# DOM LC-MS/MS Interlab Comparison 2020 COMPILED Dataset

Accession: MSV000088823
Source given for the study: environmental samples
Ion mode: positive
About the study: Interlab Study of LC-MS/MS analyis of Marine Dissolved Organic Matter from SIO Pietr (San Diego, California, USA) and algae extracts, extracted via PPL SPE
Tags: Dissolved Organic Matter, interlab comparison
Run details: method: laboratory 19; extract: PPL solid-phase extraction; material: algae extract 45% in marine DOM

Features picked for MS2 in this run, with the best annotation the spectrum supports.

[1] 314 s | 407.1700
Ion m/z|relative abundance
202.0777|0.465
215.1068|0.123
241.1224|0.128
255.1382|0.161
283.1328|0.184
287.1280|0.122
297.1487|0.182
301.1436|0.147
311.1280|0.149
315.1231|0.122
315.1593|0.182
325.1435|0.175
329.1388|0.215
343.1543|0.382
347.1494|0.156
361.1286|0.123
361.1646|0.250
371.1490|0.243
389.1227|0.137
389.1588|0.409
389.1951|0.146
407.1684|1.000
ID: Ion C21H27O8+, likely [M+H]+ of C21H26O8; structure open.
Peak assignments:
  407.1684 precursor
  389.1588 C21H25O7+ (loss of H2O)
  371.1490 C21H23O6+ (loss of 2 H2O)
  361.1646 C20H25O6+ (loss of CH2O2)
  361.1286 C19H21O7+ (loss of C2H6O)
  347.1494 C19H23O6+ (loss of C2H4O2)
  343.1543 C20H23O5+ (loss of CH2O2 + H2O)
  329.1388 C19H21O5+ (loss of C2H6O3)
  325.1435 C20H21O4+ (loss of CH6O4)
  315.1593 C19H23O4+ (loss of C2H4O4)
  315.1231 C18H19O5+ (loss of C3H8O3)
  311.1280 C19H19O4+ (loss of C2H8O4)
  301.1436 C18H21O4+
  297.1487 C19H21O3+
  287.1280 C17H19O4+
  283.1328 C18H19O3+
  255.1382 C17H19O2+
  241.1224 C16H17O2+
  215.1068 C14H15O2+

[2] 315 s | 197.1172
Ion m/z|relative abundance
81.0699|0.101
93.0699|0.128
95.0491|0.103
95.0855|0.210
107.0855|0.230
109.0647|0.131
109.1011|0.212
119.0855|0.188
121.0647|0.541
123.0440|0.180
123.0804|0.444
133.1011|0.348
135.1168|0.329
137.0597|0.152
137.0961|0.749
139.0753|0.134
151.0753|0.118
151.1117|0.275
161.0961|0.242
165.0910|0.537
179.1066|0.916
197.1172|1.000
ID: Composition C11H17O3+; not identified further.
Peak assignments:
  197.1172 precursor
  179.1066 C11H15O2+ (loss of H2O)
  165.0910 C10H13O2+ (loss of CH4O)
  161.0961 C11H13O+ (loss of 2 H2O)
  151.1117 C10H15O+ (loss of CH2O2)
  151.0753 C9H11O2+ (loss of C2H6O)
  139.0753 C8H11O2+ (loss of C3H6O)
  137.0597 C8H9O2+ (loss of C3H8O)
  135.1168 C10H15+ (loss of CH2O3)
  133.1011 C10H13+ (loss of CH2O2 + H2O)
  123.0440 C7H7O2+ (loss of C4H10O)
  121.0647 C8H9O+ (loss of C3H8O2)
  119.0855 C9H11+ (loss of C2H6O3)
  109.1011 C8H13+ (loss of C3H4O3)
  109.0647 C7H9O+ (loss of C4H8O2)
  107.0855 C8H11+ (loss of C3H6O3)
  95.0855 C7H11+
  95.0491 C6H7O+
  93.0699 C7H9+
  81.0699 C6H9+

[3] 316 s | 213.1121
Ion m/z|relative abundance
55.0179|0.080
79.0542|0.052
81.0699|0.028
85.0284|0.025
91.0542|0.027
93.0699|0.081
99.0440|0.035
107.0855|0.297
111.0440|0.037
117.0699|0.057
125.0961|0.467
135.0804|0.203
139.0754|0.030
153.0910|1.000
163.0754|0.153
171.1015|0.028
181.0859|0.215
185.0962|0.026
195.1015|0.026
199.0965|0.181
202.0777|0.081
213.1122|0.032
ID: Ion C11H17O4+, likely [M+H]+ of C11H16O4; structure open.
Peak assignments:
  213.1122 precursor
  199.0965 C10H15O4+ (loss of CH2)
  181.0859 C10H13O3+ (loss of CH4O)
  163.0754 C10H11O2+ (loss of CH6O2)
  153.0910 C9H13O2+ (loss of C2H4O2)
  135.0804 C9H11O+ (loss of C2H6O3)
  125.0961 C8H13O+ (loss of C3H4O3)
  117.0699 C9H9+ (loss of C2H8O4)
  107.0855 C8H11+
  93.0699 C7H9+
  79.0542 C6H7+
  55.0179 C3H3O+

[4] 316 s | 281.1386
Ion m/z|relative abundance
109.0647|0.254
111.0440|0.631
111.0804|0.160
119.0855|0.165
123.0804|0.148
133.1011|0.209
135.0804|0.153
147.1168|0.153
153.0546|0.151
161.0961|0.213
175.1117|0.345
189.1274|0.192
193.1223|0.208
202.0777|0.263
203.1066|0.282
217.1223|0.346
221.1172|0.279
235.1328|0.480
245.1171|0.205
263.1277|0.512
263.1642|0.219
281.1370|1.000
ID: Ion C15H21O5+, likely [M+H]+ of C15H20O5; structure open.
Peak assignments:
  281.1370 precursor
  263.1277 C15H19O4+ (loss of H2O)
  245.1171 C15H17O3+ (loss of 2 H2O)
  235.1328 C14H19O3+ (loss of CH2O2)
  221.1172 C13H17O3+ (loss of C2H4O2)
  217.1223 C14H17O2+ (loss of CH2O2 + H2O)
  203.1066 C13H15O2+ (loss of C2H6O3)
  193.1223 C12H17O2+ (loss of C3H4O3)
  189.1274 C13H17O+ (loss of C2H4O4)
  175.1117 C12H15O+
  161.0961 C11H13O+
  153.0546 C8H9O3+
  147.1168 C11H15+
  135.0804 C9H11O+
  133.1011 C10H13+
  119.0855 C9H11+
  111.0804 C7H11O+
  111.0440 C6H7O2+
  109.0647 C7H9O+

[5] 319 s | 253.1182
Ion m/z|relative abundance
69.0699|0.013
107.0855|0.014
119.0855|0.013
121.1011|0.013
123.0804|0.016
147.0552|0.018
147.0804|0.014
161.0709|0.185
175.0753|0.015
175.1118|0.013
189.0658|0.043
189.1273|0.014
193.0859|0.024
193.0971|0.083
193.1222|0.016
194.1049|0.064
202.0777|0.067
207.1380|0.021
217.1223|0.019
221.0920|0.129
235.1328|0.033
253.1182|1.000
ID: Ion C12H17N2O4+, likely [M+H]+ of C12H16N2O4; structure open.
Peak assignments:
  253.1182 precursor
  221.0920 C11H13N2O3+ (loss of CH4O)
  194.1049 C10H14N2O2+•
  193.0971 C10H13N2O2+ (loss of C2H4O2)
  193.0859 C11H13O3+ (loss of CH4N2O)
  189.0658 C10H9N2O2+ (loss of C2H8O2)
  175.0753 C11H11O2+ (loss of CH6N2O2)
  161.0709 C9H9N2O+ (loss of C3H8O3)
  147.0804 C10H11O+
  147.0552 C8H7N2O+
  119.0855 C9H11+
  107.0855 C8H11+
  69.0699 C5H9+

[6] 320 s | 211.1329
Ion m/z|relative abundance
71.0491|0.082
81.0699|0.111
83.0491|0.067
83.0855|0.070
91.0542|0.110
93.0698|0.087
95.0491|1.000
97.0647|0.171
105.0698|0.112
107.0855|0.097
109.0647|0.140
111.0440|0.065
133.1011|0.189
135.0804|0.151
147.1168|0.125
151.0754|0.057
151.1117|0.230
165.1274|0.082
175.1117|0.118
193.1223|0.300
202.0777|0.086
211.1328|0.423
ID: Ion C12H19O3+, likely [M+H]+ of C12H18O3; structure open.
Peak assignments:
  211.1328 precursor
  193.1223 C12H17O2+ (loss of H2O)
  175.1117 C12H15O+ (loss of 2 H2O)
  165.1274 C11H17O+ (loss of CH2O2)
  151.1117 C10H15O+ (loss of C2H4O2)
  151.0754 C9H11O2+ (loss of C3H8O)
  147.1168 C11H15+ (loss of CH2O2 + H2O)
  135.0804 C9H11O+ (loss of C3H8O2)
  133.1011 C10H13+ (loss of C2H6O3)
  111.0440 C6H7O2+
  109.0647 C7H9O+
  107.0855 C8H11+
  105.0698 C8H9+
  97.0647 C6H9O+
  95.0491 C6H7O+
  93.0698 C7H9+
  91.0542 C7H7+
  83.0855 C6H11+
  83.0491 C5H7O+
  81.0699 C6H9+
  71.0491 C4H7O+

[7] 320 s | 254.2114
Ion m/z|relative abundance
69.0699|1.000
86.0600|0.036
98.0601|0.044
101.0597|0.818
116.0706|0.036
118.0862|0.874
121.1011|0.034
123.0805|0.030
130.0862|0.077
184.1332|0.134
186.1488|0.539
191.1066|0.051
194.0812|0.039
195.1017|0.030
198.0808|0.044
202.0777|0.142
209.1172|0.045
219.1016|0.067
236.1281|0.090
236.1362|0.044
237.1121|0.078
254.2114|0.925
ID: Composition C15H28NO2+; not identified further.
Peak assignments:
  254.2114 precursor
  186.1488 C10H20NO2+ (loss of C5H8)
  184.1332 C10H18NO2+ (loss of C5H10)
  130.0862 C6H12NO2+
  118.0862 C5H12NO2+
  101.0597 C5H9O2+
  98.0601 C5H8NO+
  69.0699 C5H9+

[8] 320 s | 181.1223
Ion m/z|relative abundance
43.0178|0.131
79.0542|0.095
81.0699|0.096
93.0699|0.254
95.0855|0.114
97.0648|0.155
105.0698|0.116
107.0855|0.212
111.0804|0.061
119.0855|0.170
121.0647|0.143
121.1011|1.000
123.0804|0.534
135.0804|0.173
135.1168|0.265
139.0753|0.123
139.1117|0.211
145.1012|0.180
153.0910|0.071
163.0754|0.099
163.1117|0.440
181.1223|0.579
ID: Composition C11H17O2+; not identified further.
Peak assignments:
  181.1223 precursor
  163.1117 C11H15O+ (loss of H2O)
  153.0910 C9H13O2+ (loss of C2H4)
  145.1012 C11H13+ (loss of 2 H2O)
  139.1117 C9H15O+ (loss of C2H2O)
  139.0753 C8H11O2+ (loss of C3H6)
  135.1168 C10H15+ (loss of CH2O2)
  135.0804 C9H11O+ (loss of C2H6O)
  121.0647 C8H9O+ (loss of C3H8O)
  119.0855 C9H11+ (loss of C2H6O2)
  111.0804 C7H11O+ (loss of C4H6O)
  107.0855 C8H11+ (loss of C3H6O2)
  105.0698 C8H9+ (loss of C3H8O2)
  97.0648 C6H9O+ (loss of C5H8O)
  95.0855 C7H11+ (loss of C4H6O2)
  93.0699 C7H9+ (loss of C4H8O2)
  81.0699 C6H9+
  79.0542 C6H7+
  43.0178 C2H3O+

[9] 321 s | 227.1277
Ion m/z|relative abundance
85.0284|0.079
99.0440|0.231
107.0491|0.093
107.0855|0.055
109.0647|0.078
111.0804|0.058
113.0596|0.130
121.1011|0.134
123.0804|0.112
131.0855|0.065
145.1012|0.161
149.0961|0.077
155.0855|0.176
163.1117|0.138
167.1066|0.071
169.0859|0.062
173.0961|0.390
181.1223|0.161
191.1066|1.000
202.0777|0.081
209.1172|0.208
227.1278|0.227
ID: Ion C12H19O4+, likely [M+H]+ of C12H18O4; structure open.
Peak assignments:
  227.1278 precursor
  209.1172 C12H17O3+ (loss of H2O)
  191.1066 C12H15O2+ (loss of 2 H2O)
  181.1223 C11H17O2+ (loss of CH2O2)
  173.0961 C12H13O+ (loss of 3 H2O)
  169.0859 C9H13O3+ (loss of C3H6O)
  167.1066 C10H15O2+ (loss of C2H4O2)
  163.1117 C11H15O+ (loss of CH2O2 + H2O)
  155.0855 C12H11+ (loss of H8O4)
  149.0961 C10H13O+ (loss of C2H6O3)
  145.1012 C11H13+ (loss of CH6O4)
  131.0855 C10H11+ (loss of C2H8O4)
  113.0596 C6H9O2+
  111.0804 C7H11O+
  109.0647 C7H9O+
  107.0855 C8H11+
  107.0491 C7H7O+
  99.0440 C5H7O2+
  85.0284 C4H5O2+

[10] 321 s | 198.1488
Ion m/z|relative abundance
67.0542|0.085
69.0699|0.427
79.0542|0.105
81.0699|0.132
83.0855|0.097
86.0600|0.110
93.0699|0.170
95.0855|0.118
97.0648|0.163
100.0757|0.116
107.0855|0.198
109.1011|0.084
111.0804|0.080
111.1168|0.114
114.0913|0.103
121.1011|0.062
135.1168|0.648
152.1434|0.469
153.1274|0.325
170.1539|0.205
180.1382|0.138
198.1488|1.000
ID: Composition C11H20NO2+; not identified further.
Peak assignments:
  198.1488 precursor
  180.1382 C11H18NO+ (loss of H2O)
  170.1539 C10H20NO+ (loss of CO)
  153.1274 C10H17O+ (loss of CH3NO)
  152.1434 C10H18N+ (loss of CH2O2)
  135.1168 C10H15+ (loss of CH5NO2)
  114.0913 C6H12NO+ (loss of C5H8O)
  111.1168 C8H15+ (loss of C3H5NO2)
  111.0804 C7H11O+ (loss of C4H9NO)
  109.1011 C8H13+ (loss of C3H7NO2)
  107.0855 C8H11+ (loss of C3H9NO2)
  100.0757 C5H10NO+ (loss of C6H10O)
  97.0648 C6H9O+
  95.0855 C7H11+
  93.0699 C7H9+
  86.0600 C4H8NO+
  83.0855 C6H11+
  81.0699 C6H9+
  79.0542 C6H7+
  69.0699 C5H9+
  67.0542 C5H7+

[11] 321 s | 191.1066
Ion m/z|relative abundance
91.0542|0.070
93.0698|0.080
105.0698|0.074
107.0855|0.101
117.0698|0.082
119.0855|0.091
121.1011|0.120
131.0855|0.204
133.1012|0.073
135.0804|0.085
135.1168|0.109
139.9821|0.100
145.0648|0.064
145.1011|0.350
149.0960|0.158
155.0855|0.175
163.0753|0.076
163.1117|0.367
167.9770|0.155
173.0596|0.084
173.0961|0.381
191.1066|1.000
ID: Composition C12H15O2+; not identified further. May be an in-source fragment of 9.
Peak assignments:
  191.1066 precursor
  173.0961 C12H13O+ (loss of H2O)
  163.1117 C11H15O+ (loss of CO)
  163.0753 C10H11O2+ (loss of C2H4)
  155.0855 C12H11+ (loss of 2 H2O)
  149.0960 C10H13O+ (loss of C2H2O)
  145.1011 C11H13+ (loss of CH2O2)
  145.0648 C10H9O+ (loss of C2H6O)
  135.1168 C10H15+ (loss of C2O2)
  135.0804 C9H11O+ (loss of C3H4O)
  133.1012 C10H13+ (loss of C2H2O2)
  131.0855 C10H11+ (loss of C2H4O2)
  119.0855 C9H11+ (loss of C3H4O2)
  117.0698 C9H9+ (loss of C3H6O2)
  107.0855 C8H11+ (loss of C4H4O2)
  105.0698 C8H9+ (loss of C4H6O2)
  93.0698 C7H9+ (loss of C5H6O2)
  91.0542 C7H7+

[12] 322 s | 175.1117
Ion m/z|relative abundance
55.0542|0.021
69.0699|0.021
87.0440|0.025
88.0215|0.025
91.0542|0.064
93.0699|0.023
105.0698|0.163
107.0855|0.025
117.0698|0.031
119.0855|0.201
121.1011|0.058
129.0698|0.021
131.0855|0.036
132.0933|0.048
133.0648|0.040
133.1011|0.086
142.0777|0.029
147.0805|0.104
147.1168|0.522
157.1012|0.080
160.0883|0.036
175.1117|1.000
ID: Composition C12H15O+; not identified further.
Peak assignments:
  175.1117 precursor
  157.1012 C12H13+ (loss of H2O)
  147.1168 C11H15+ (loss of CO)
  147.0805 C10H11O+ (loss of C2H4)
  133.1011 C10H13+ (loss of C2H2O)
  133.0648 C9H9O+ (loss of C3H6)
  131.0855 C10H11+ (loss of C2H4O)
  119.0855 C9H11+ (loss of C3H4O)
  117.0698 C9H9+ (loss of C3H6O)
  107.0855 C8H11+ (loss of C4H4O)
  105.0698 C8H9+ (loss of C4H6O)
  93.0699 C7H9+ (loss of C5H6O)
  91.0542 C7H7+ (loss of C5H8O)
  55.0542 C4H7+

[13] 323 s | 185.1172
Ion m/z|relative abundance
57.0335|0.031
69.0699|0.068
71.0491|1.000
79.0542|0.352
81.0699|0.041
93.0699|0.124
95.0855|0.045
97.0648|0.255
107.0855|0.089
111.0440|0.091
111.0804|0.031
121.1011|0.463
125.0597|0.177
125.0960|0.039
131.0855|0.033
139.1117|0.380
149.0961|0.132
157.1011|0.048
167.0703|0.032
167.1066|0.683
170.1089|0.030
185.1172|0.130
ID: Composition C10H17O3+; not identified further.
Peak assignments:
  185.1172 precursor
  167.1066 C10H15O2+ (loss of H2O)
  149.0961 C10H13O+ (loss of 2 H2O)
  139.1117 C9H15O+ (loss of CH2O2)
  125.0597 C7H9O2+ (loss of C3H8O)
  111.0440 C6H7O2+ (loss of C4H10O)
  107.0855 C8H11+ (loss of C2H6O3)
  97.0648 C6H9O+ (loss of C4H8O2)
  95.0855 C7H11+ (loss of C3H6O3)
  93.0699 C7H9+ (loss of C3H8O3)
  81.0699 C6H9+
  79.0542 C6H7+
  71.0491 C4H7O+
  69.0699 C5H9+

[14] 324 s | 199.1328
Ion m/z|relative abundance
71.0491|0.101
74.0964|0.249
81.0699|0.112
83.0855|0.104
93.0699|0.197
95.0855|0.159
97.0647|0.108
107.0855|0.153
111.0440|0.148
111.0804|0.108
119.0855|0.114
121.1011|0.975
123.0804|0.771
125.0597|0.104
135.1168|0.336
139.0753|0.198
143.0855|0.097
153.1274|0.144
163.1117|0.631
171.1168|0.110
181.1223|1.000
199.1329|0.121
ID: Composition C11H19O3+; not identified further.
Peak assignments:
  199.1329 precursor
  181.1223 C11H17O2+ (loss of H2O)
  163.1117 C11H15O+ (loss of 2 H2O)
  153.1274 C10H17O+ (loss of CH2O2)
  139.0753 C8H11O2+ (loss of C3H8O)
  135.1168 C10H15+ (loss of CH2O2 + H2O)
  125.0597 C7H9O2+ (loss of C4H10O)
  119.0855 C9H11+ (loss of C2H8O3)
  111.0804 C7H11O+ (loss of C4H8O2)
  111.0440 C6H7O2+ (loss of C5H12O)
  107.0855 C8H11+ (loss of C3H8O3)
  97.0647 C6H9O+
  95.0855 C7H11+
  93.0699 C7H9+
  83.0855 C6H11+
  81.0699 C6H9+
  71.0491 C4H7O+

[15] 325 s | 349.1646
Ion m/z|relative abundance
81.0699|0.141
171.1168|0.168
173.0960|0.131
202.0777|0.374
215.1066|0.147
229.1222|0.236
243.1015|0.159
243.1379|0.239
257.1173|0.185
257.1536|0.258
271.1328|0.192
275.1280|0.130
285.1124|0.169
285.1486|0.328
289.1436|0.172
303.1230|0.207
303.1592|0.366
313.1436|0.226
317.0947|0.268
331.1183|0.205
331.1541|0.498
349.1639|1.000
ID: Composition C19H25O6+; not identified further.
Peak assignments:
  349.1639 precursor
  331.1541 C19H23O5+ (loss of H2O)
  313.1436 C19H21O4+ (loss of 2 H2O)
  303.1592 C18H23O4+ (loss of CH2O2)
  303.1230 C17H19O5+ (loss of C2H6O)
  289.1436 C17H21O4+ (loss of C2H4O2)
  285.1486 C18H21O3+ (loss of CH2O2 + H2O)
  285.1124 C17H17O4+ (loss of C2H8O2)
  275.1280 C16H19O4+ (loss of C3H6O2)
  271.1328 C17H19O3+ (loss of C2H6O3)
  257.1536 C17H21O2+ (loss of C2H4O4)
  257.1173 C16H17O3+ (loss of C3H8O3)
  243.1379 C16H19O2+
  243.1015 C15H15O3+
  229.1222 C15H17O2+
  215.1066 C14H15O2+
  173.0960 C12H13O+
  171.1168 C13H15+
  81.0699 C6H9+

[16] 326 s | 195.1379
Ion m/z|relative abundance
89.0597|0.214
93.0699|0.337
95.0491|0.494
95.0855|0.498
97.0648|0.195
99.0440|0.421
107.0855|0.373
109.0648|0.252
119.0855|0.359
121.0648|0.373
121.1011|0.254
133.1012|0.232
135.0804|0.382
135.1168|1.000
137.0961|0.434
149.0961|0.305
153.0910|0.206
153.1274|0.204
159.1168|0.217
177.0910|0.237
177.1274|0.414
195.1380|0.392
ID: Composition C12H19O2+; not identified further.
Peak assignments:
  195.1380 precursor
  177.1274 C12H17O+ (loss of H2O)
  159.1168 C12H15+ (loss of 2 H2O)
  153.1274 C10H17O+ (loss of C2H2O)
  153.0910 C9H13O2+ (loss of C3H6)
  149.0961 C10H13O+ (loss of C2H6O)
  135.1168 C10H15+ (loss of C2H4O2)
  135.0804 C9H11O+ (loss of C3H8O)
  133.1012 C10H13+ (loss of C2H6O2)
  121.0648 C8H9O+ (loss of C4H10O)
  119.0855 C9H11+ (loss of C3H8O2)
  109.0648 C7H9O+ (loss of C5H10O)
  107.0855 C8H11+ (loss of C4H8O2)
  99.0440 C5H7O2+ (loss of C7H12)
  97.0648 C6H9O+ (loss of C6H10O)
  95.0855 C7H11+
  95.0491 C6H7O+
  93.0699 C7H9+

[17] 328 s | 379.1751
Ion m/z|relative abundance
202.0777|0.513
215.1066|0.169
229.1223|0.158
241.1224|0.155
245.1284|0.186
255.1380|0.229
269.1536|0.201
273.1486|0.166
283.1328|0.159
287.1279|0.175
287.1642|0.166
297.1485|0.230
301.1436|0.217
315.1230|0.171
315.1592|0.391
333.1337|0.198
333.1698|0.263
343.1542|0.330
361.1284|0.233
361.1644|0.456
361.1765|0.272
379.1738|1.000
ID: Ion C20H27O7+, likely [M+H]+ of C20H26O7; structure open.
Peak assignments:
  379.1738 precursor
  361.1644 C20H25O6+ (loss of H2O)
  343.1542 C20H23O5+ (loss of 2 H2O)
  333.1698 C19H25O5+ (loss of CH2O2)
  333.1337 C18H21O6+ (loss of C2H6O)
  315.1592 C19H23O4+ (loss of CH2O2 + H2O)
  315.1230 C18H19O5+ (loss of C2H8O2)
  301.1436 C18H21O4+ (loss of C2H6O3)
  297.1485 C19H21O3+ (loss of CH6O4)
  287.1642 C18H23O3+ (loss of C2H4O4)
  287.1279 C17H19O4+ (loss of C3H8O3)
  283.1328 C18H19O3+ (loss of C2H8O4)
  273.1486 C17H21O3+
  269.1536 C18H21O2+
  255.1380 C17H19O2+
  241.1224 C16H17O2+
  229.1223 C15H17O2+
  215.1066 C14H15O2+

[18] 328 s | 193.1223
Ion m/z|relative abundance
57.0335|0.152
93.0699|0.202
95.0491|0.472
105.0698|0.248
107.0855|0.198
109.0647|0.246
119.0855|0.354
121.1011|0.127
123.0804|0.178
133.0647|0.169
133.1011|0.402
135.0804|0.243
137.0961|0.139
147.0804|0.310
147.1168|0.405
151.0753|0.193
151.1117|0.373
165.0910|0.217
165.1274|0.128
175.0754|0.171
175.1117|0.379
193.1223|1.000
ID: Composition C12H17O2+; not identified further.
Peak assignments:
  193.1223 precursor
  175.1117 C12H15O+ (loss of H2O)
  165.1274 C11H17O+ (loss of CO)
  165.0910 C10H13O2+ (loss of C2H4)
  151.1117 C10H15O+ (loss of C2H2O)
  151.0753 C9H11O2+ (loss of C3H6)
  147.1168 C11H15+ (loss of CH2O2)
  147.0804 C10H11O+ (loss of C2H6O)
  135.0804 C9H11O+ (loss of C3H6O)
  133.1011 C10H13+ (loss of C2H4O2)
  133.0647 C9H9O+ (loss of C3H8O)
  119.0855 C9H11+ (loss of C3H6O2)
  109.0647 C7H9O+ (loss of C5H8O)
  107.0855 C8H11+ (loss of C4H6O2)
  105.0698 C8H9+ (loss of C4H8O2)
  95.0491 C6H7O+ (loss of C6H10O)
  93.0699 C7H9+
  57.0335 C3H5O+

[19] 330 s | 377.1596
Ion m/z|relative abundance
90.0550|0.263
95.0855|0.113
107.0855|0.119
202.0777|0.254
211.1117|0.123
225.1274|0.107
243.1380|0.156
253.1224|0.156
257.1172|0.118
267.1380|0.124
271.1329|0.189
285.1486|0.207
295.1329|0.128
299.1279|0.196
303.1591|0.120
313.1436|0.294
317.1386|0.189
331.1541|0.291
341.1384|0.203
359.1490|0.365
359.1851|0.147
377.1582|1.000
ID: Composition C20H25O7+; not identified further.
Peak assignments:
  377.1582 precursor
  359.1490 C20H23O6+ (loss of H2O)
  341.1384 C20H21O5+ (loss of 2 H2O)
  331.1541 C19H23O5+ (loss of CH2O2)
  317.1386 C18H21O5+ (loss of C2H4O2)
  313.1436 C19H21O4+ (loss of CH2O2 + H2O)
  303.1591 C18H23O4+ (loss of C2H2O3)
  299.1279 C18H19O4+ (loss of C2H6O3)
  295.1329 C19H19O3+ (loss of CH6O4)
  285.1486 C18H21O3+ (loss of C2H4O4)
  271.1329 C17H19O3+
  267.1380 C18H19O2+
  257.1172 C16H17O3+
  253.1224 C17H17O2+
  243.1380 C16H19O2+
  225.1274 C16H17O+
  211.1117 C15H15O+
  107.0855 C8H11+
  95.0855 C7H11+

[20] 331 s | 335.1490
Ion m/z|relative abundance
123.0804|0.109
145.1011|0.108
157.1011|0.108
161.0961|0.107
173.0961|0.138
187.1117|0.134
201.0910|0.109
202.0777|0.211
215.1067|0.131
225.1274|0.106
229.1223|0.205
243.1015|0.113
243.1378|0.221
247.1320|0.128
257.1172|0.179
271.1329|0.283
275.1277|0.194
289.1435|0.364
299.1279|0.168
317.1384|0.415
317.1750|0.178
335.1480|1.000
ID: Ion C18H23O6+, likely [M+H]+ of C18H22O6; structure open.
Peak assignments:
  335.1480 precursor
  317.1384 C18H21O5+ (loss of H2O)
  299.1279 C18H19O4+ (loss of 2 H2O)
  289.1435 C17H21O4+ (loss of CH2O2)
  275.1277 C16H19O4+ (loss of C2H4O2)
  271.1329 C17H19O3+ (loss of CH2O2 + H2O)
  257.1172 C16H17O3+ (loss of C2H6O3)
  247.1320 C15H19O3+ (loss of C3H4O3)
  243.1378 C16H19O2+ (loss of C2H4O4)
  243.1015 C15H15O3+ (loss of C3H8O3)
  229.1223 C15H17O2+
  225.1274 C16H17O+
  215.1067 C14H15O2+
  201.0910 C13H13O2+
  187.1117 C13H15O+
  173.0961 C12H13O+
  161.0961 C11H13O+
  157.1011 C12H13+
  145.1011 C11H13+
